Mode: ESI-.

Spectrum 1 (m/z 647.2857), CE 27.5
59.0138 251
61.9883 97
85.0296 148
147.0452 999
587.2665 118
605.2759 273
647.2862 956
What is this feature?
Ion formula C37H43O10-; adduct and structure open.
Peak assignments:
- 59.0138 C2H3O2-
- 85.0296 C4H5O2-
- 147.0452 C9H7O2-
- 587.2665 C35H39O8- loss of C2H4O2
- 605.2759 C35H41O9- loss of C2H2O
- 647.2862 C37H43O10- (precursor)

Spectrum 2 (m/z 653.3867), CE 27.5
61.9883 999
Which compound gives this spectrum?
Not annotated.

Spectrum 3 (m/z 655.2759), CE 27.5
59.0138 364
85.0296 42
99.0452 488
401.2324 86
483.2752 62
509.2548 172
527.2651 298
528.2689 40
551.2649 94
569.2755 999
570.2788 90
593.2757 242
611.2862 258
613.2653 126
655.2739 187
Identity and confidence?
Likely formula C35H44O12 ([M-H]-, ion C35H43O12-).
Peak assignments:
- 59.0138 C2H3O2-
- 85.0296 C4H5O2-
- 99.0452 C5H7O2-
- 483.2752 C29H39O6- loss of C6H4O6
- 509.2548 C30H37O7- loss of C5H6O5
- 527.2651 C30H39O8- loss of C5H4O4
- 551.2649 C32H39O8- loss of C3H4O4
- 569.2755 C32H41O9- loss of C3H2O3
- 593.2757 C34H41O9- loss of CH2O3
- 611.2862 C34H43O10- loss of CO2
- 613.2653 C33H41O11- loss of C2H2O
- 655.2739 C35H43O12- (precursor)

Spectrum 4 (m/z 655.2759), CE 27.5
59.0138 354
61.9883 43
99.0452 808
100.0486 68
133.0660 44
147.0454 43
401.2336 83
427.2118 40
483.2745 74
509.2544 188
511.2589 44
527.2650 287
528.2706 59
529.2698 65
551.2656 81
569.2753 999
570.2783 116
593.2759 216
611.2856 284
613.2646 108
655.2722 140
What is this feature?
Likely formula C35H44O12 ([M-H]-, ion C35H43O12-).
Peak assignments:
- 59.0138 C2H3O2-
- 99.0452 C5H7O2-
- 133.0660 C9H9O-
- 147.0454 C9H7O2-
- 401.2336 C24H33O5-
- 509.2544 C30H37O7- loss of C5H6O5
- 527.2650 C30H39O8- loss of C5H4O4
- 551.2656 C32H39O8- loss of C3H4O4
- 569.2753 C32H41O9- loss of C3H2O3
- 593.2759 C34H41O9- loss of CH2O3
- 655.2722 C35H43O12- (precursor)

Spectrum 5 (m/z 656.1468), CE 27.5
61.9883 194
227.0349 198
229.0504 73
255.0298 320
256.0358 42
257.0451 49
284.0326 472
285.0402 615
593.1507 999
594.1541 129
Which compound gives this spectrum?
Not annotated.

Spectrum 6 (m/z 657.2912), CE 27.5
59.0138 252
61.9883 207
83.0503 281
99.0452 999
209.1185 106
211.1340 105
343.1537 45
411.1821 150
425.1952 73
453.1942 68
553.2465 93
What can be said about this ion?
Ion formula C35H45O12-; adduct and structure open.
Peak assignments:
- 59.0138 C2H3O2-
- 83.0503 C5H7O-
- 99.0452 C5H7O2-
- 209.1185 C12H17O3-
- 211.1340 C12H19O3-
- 411.1821 C24H27O6-
- 453.1942 C26H29O7-
- 553.2465 C31H37O9- loss of C4H8O3

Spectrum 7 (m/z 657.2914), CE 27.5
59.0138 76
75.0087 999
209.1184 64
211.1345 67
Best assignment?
Ion formula C35H45O12-; adduct and structure open.
Peak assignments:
- 59.0138 C2H3O2-
- 75.0087 C2H3O3-
- 209.1184 C12H17O3-
- 211.1345 C12H19O3-

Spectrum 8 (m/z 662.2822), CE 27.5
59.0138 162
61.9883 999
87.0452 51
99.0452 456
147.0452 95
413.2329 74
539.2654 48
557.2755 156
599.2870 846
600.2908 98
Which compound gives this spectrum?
Ion formula C33H44NO13-; adduct and structure open. Likely class: Steroids and steroid derivatives.
Peak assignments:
- 59.0138 C2H3O2-
- 87.0452 C4H7O2-
- 99.0452 C5H7O2-
- 147.0452 C9H7O2-
- 539.2654 C31H39O8- loss of C2H5NO5
- 557.2755 C31H41O9- loss of C2H3NO4

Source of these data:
Species named by the depositors: Melia azedarach
MS platform: Q Exactive
Title: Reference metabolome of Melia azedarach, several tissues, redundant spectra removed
